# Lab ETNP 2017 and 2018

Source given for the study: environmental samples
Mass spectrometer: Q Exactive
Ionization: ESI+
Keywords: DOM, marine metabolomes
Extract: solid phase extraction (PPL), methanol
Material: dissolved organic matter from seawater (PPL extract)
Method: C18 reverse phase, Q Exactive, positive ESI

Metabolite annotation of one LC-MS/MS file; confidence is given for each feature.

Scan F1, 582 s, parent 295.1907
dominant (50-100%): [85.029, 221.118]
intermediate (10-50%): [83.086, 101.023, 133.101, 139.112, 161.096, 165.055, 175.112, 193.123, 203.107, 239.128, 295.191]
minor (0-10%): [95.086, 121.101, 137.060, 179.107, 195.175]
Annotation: C17H27O4+; most likely C17H26O4 as [M+H]+. No structure assigned.
Fragment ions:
83.086 C6H11+
85.029 C4H5O2+
95.086 C7H11+
101.023 C4H5O3+
121.101 C9H13+
133.101 C10H13+
137.060 C8H9O2+
139.112 C9H15O+
161.096 C11H13O+
165.055 C9H9O3+
175.112 C12H15O+
179.107 C11H15O2+
193.123 C12H17O2+
195.175 C13H23O+
221.118 C13H17O3+
239.128 C13H19O4+
295.191 precursor

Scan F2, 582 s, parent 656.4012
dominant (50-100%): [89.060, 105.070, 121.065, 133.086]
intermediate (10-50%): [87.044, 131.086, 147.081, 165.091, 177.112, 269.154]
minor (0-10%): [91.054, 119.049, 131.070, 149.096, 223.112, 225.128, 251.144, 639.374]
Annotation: C34H58NO11+; most likely C34H54O11 as [M+NH4]+. No structure assigned.
Chance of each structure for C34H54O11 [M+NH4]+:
0.08 CC(c1ccccc1)c1ccc(OCCOCCOCCOCCOCCOCCOCCOCCOCCOCCO)cc1 (in silico)
0.03 CC(c1ccccc1)c1ccccc1OCCOCCOCCOCCOCCOCCOCCOCCOCCOCCO (in silico)
0.89 none of these
Fragment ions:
87.044 C4H7O2+
89.060 C4H9O2+
91.054 C7H7+
105.070 C8H9+
119.049 C8H7O+
121.065 C8H9O+
131.070 C6H11O3+
131.086 C10H11+
133.086 C6H13O3+
147.081 C10H11O+
149.096 C10H13O+
165.091 C10H13O2+
177.112 C8H17O4+
223.112 C16H15O+
225.128 C16H17O+
251.144 C18H19O+
269.154 C18H21O2+
639.374 C34H55O11+

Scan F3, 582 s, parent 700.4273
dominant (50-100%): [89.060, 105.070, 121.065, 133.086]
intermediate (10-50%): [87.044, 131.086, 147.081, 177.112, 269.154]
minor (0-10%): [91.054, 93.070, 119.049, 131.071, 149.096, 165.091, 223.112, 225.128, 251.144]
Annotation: C36H62NO12+; most likely C36H58O12 as [M+NH4]+. No structure assigned.
Fragment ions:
87.044 C4H7O2+
89.060 C4H9O2+
91.054 C7H7+
93.070 C7H9+
105.070 C8H9+
119.049 C8H7O+
121.065 C8H9O+
131.071 C6H11O3+
131.086 C10H11+
133.086 C6H13O3+
147.081 C10H11O+
149.096 C10H13O+
165.091 C10H13O2+
177.112 C8H17O4+
223.112 C16H15O+
225.128 C16H17O+
251.144 C18H19O+
269.154 C18H21O2+

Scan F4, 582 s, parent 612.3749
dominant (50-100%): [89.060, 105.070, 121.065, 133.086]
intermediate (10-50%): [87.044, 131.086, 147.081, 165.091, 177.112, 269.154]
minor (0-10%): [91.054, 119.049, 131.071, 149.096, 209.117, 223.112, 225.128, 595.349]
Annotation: C32H54NO10+; most likely C32H50O10 as [M+NH4]+. No structure assigned.
Chance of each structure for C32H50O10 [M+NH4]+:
0.09 CC(c1ccccc1)c1ccc(OCCOCCOCCOCCOCCOCCOCCOCCOCCO)cc1 (in silico)
0.03 OCCOCCOCCOCCOCCOCCOCCOCCOCCOc1ccccc1CCc1ccccc1 (in silico)
0.88 none of these
Fragment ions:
87.044 C4H7O2+
89.060 C4H9O2+
91.054 C7H7+
105.070 C8H9+
119.049 C8H7O+
121.065 C8H9O+
131.071 C6H11O3+
131.086 C10H11+
133.086 C6H13O3+
147.081 C10H11O+
149.096 C10H13O+
165.091 C10H13O2+
177.112 C8H17O4+
209.117 C12H17O3+
223.112 C16H15O+
225.128 C16H17O+
269.154 C18H21O2+
595.349 C32H51O10+

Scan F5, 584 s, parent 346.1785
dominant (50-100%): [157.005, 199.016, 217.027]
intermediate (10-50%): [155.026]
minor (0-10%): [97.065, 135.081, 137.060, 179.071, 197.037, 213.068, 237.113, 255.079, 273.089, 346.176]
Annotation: Unknown.

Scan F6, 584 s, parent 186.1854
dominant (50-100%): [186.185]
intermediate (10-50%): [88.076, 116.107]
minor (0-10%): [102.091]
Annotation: Composition C11H24NO+; not identified further.
Fragment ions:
88.076 C4H10NO+
102.091 C5H12NO+
116.107 C6H14NO+
186.185 precursor

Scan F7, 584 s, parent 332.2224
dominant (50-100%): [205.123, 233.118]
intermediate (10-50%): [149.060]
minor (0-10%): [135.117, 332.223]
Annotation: Composition C20H30NO3+; not identified further. Likely class: Organooxygen compounds.
Fragment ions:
135.117 C10H15+
149.060 C9H9O2+
205.123 C13H17O2+
233.118 C14H17O3+
332.223 precursor

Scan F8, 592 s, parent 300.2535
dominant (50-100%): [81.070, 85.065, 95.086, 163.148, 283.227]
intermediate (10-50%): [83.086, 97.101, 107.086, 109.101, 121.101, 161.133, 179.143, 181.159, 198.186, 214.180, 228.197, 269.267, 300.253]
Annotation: Composition C17H34NO3+; not identified further.
Fragment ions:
81.070 C6H9+
83.086 C6H11+
85.065 C5H9O+
95.086 C7H11+
97.101 C7H13+
107.086 C8H11+
109.101 C8H13+
121.101 C9H13+
161.133 C12H17+
163.148 C12H19+
181.159 C12H21O+
198.186 C12H24NO+
214.180 C12H24NO2+
228.197 C13H26NO2+
283.227 C17H31O3+
300.253 precursor

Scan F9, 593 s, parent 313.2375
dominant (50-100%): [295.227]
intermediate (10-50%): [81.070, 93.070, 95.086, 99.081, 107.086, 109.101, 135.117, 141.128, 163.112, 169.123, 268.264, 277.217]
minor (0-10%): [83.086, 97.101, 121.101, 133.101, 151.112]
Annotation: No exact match. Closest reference: FA 18:2;O ([M+H]+ 297.2424), shifted by +15.9949 (+O). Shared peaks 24, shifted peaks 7. Likely C18H32O4, observed as [M+H]+. Treat the relationship as a lead only.
Fragment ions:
81.070 C6H9+
83.086 C6H11+
93.070 C7H9+
95.086 C7H11+
97.101 C7H13+
99.081 C6H11O+
107.086 C8H11+
109.101 C8H13+
121.101 C9H13+
133.101 C10H13+
135.117 C10H15+
151.112 C10H15O+
163.112 C11H15O+
169.123 C10H17O2+
277.217 C18H29O2+
295.227 C18H31O3+

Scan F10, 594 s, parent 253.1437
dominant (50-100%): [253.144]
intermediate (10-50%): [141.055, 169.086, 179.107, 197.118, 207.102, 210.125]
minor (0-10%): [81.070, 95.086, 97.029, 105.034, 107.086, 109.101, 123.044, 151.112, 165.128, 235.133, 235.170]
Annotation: C14H21O4+; most likely C14H20O4 as [M+H]+. No structure assigned.
Fragment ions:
81.070 C6H9+
95.086 C7H11+
97.029 C5H5O2+
105.034 C7H5O+
107.086 C8H11+
109.101 C8H13+
123.044 C7H7O2+
141.055 C7H9O3+
151.112 C10H15O+
165.128 C11H17O+
169.086 C9H13O3+
179.107 C11H15O2+
197.118 C11H17O3+
207.102 C12H15O3+
210.125 C12H18O3+•
235.133 C14H19O3+
253.144 precursor

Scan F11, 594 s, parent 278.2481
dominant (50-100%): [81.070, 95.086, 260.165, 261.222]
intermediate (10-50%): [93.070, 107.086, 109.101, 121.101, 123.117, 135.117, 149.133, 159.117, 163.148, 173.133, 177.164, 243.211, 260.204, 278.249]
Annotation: Composition C18H32NO+; not identified further.
Fragment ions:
81.070 C6H9+
93.070 C7H9+
95.086 C7H11+
107.086 C8H11+
109.101 C8H13+
121.101 C9H13+
123.117 C9H15+
135.117 C10H15+
149.133 C11H17+
163.148 C12H19+
177.164 C13H21+
243.211 C18H27+
261.222 C18H29O+
278.249 precursor

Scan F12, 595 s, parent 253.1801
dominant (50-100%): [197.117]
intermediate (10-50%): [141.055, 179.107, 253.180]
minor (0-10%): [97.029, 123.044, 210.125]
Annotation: C15H25O3+; most likely C15H24O3 as [M+H]+. No structure assigned.
Chance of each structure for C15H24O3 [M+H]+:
0.09 5,7-ditert-butyl-8-oxabicyclo[3.2.1]octane-3,6-dione, CC(C)(C)C1C(=O)C2(C(C)(C)C)CC(=O)CC1O2
0.04 CC(C)(C)CC(=O)C=CC=CC(=O)OC(C)(C)C (in silico)
0.87 none of these
Fragment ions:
97.029 C5H5O2+
123.044 C7H7O2+
141.055 C7H9O3+
179.107 C11H15O2+
197.117 C11H17O3+
253.180 precursor

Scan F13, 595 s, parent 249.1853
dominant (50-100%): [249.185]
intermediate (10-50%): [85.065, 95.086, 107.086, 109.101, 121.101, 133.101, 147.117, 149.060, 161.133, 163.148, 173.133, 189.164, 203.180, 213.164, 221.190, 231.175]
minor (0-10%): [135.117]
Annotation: Composition C16H25O2+; not identified further.
Fragment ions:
85.065 C5H9O+
95.086 C7H11+
107.086 C8H11+
109.101 C8H13+
121.101 C9H13+
133.101 C10H13+
135.117 C10H15+
147.117 C11H15+
149.060 C9H9O2+
161.133 C12H17+
163.148 C12H19+
173.133 C13H17+
189.164 C14H21+
203.180 C15H23+
213.164 C16H21+
221.190 C15H25O+
231.175 C16H23O+
249.185 precursor

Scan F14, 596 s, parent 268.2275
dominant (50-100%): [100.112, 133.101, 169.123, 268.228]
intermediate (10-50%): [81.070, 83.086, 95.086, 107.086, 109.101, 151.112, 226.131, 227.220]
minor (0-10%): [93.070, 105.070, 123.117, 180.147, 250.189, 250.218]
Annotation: Composition C16H30NO2+; not identified further.
Fragment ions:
81.070 C6H9+
83.086 C6H11+
93.070 C7H9+
95.086 C7H11+
100.112 C6H14N+
105.070 C8H9+
107.086 C8H11+
109.101 C8H13+
123.117 C9H15+
133.101 C10H13+
151.112 C10H15O+
169.123 C10H17O2+
250.218 C16H28NO+
268.228 precursor

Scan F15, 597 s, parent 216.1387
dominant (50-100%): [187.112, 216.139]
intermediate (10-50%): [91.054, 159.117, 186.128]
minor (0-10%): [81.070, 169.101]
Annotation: C14H18NO+; most likely C14H17NO as [M+H]+. No structure assigned.
Fragment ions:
81.070 C6H9+
91.054 C7H7+
159.117 C12H15+
169.101 C13H13+
186.128 C13H16N+
187.112 C13H15O+
216.139 precursor

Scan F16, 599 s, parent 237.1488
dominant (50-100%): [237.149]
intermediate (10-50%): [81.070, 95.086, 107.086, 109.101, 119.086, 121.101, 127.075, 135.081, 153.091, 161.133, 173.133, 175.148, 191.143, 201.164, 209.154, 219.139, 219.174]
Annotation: Composition C14H21O3+; not identified further.
Fragment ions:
81.070 C6H9+
95.086 C7H11+
107.086 C8H11+
109.101 C8H13+
119.086 C9H11+
121.101 C9H13+
127.075 C7H11O2+
135.081 C9H11O+
153.091 C9H13O2+
161.133 C12H17+
173.133 C13H17+
175.148 C13H19+
191.143 C13H19O+
209.154 C13H21O2+
219.139 C14H19O2+
237.149 precursor

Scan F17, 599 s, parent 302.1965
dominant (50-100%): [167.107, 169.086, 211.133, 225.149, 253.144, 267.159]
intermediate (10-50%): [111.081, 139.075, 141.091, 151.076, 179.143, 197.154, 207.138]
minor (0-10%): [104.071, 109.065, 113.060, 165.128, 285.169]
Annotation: Composition C15H28NO5+; not identified further.
Fragment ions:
109.065 C7H9O+
111.081 C7H11O+
113.060 C6H9O2+
139.075 C8H11O2+
141.091 C8H13O2+
151.076 C9H11O2+
165.128 C11H17O+
167.107 C10H15O2+
169.086 C9H13O3+
179.143 C12H19O+
197.154 C12H21O2+
207.138 C13H19O2+
211.133 C12H19O3+
225.149 C13H21O3+
253.144 C14H21O4+
267.159 C15H23O4+

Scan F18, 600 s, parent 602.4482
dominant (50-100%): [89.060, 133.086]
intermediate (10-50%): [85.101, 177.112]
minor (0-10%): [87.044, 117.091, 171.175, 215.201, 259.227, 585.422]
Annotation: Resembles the [M+NH4]+ spectrum of Polidocanol (CCCCCCCCCCCCOCCOCCOCCOCCOCCOCCOCCOCCOCCO, m/z 600.4681); the precursor differs by +O -CH2. 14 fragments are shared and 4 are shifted. That gives C29H60O11 ([M+NH4]+). The formula is firmer than the structure.
Fragment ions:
85.101 C6H13+
87.044 C4H7O2+
89.060 C4H9O2+
117.091 C6H13O2+
133.086 C6H13O3+
171.175 C11H23O+
177.112 C8H17O4+
215.201 C13H27O2+
259.227 C15H31O3+
585.422 C29H61O11+

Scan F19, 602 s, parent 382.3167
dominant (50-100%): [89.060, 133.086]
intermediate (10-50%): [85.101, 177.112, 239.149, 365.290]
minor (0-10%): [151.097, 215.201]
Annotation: C19H44NO6+; most likely C19H40O6 as [M+NH4]+. No structure assigned. Likely class: Organooxygen compounds.
Chance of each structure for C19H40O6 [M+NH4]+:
0.30 3,6,9,12,15-Pentaoxatetracosan-1-ol, CCCCCCCCCOCCOCCOCCOCCOCCO
0.05 CC(C)CCCCCCOCCOCCOCCOCCOCCO
0.03 CCCCCC(C)CCOCCOCCOCCOCCOCCO
0.62 none of these
Fragment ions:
85.101 C6H13+
89.060 C4H9O2+
133.086 C6H13O3+
151.097 C6H15O4+
177.112 C8H17O4+
239.149 C10H23O6+
365.290 C19H41O6+

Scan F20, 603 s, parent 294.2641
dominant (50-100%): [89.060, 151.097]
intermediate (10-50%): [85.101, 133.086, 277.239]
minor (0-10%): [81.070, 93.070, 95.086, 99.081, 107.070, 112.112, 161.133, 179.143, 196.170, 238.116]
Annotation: C15H36NO4+; most likely C15H32O4 as [M+NH4]+. No structure assigned. Likely class: Organooxygen compounds.
Chance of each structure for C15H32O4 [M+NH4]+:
0.45 2-[2-(2-nonoxyethoxy)ethoxy]ethanol, CCCCCCCCCOCCOCCOCCO
0.04 2-[2-[2-(7-methyloctoxy)ethoxy]ethoxy]ethanol, CC(C)CCCCCCOCCOCCOCCO
0.51 none of these
Fragment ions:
81.070 C6H9+
85.101 C6H13+
93.070 C7H9+
95.086 C7H11+
99.081 C6H11O+
107.070 C4H11O3+
151.097 C6H15O4+
161.133 C12H17+
196.170 C12H22NO+
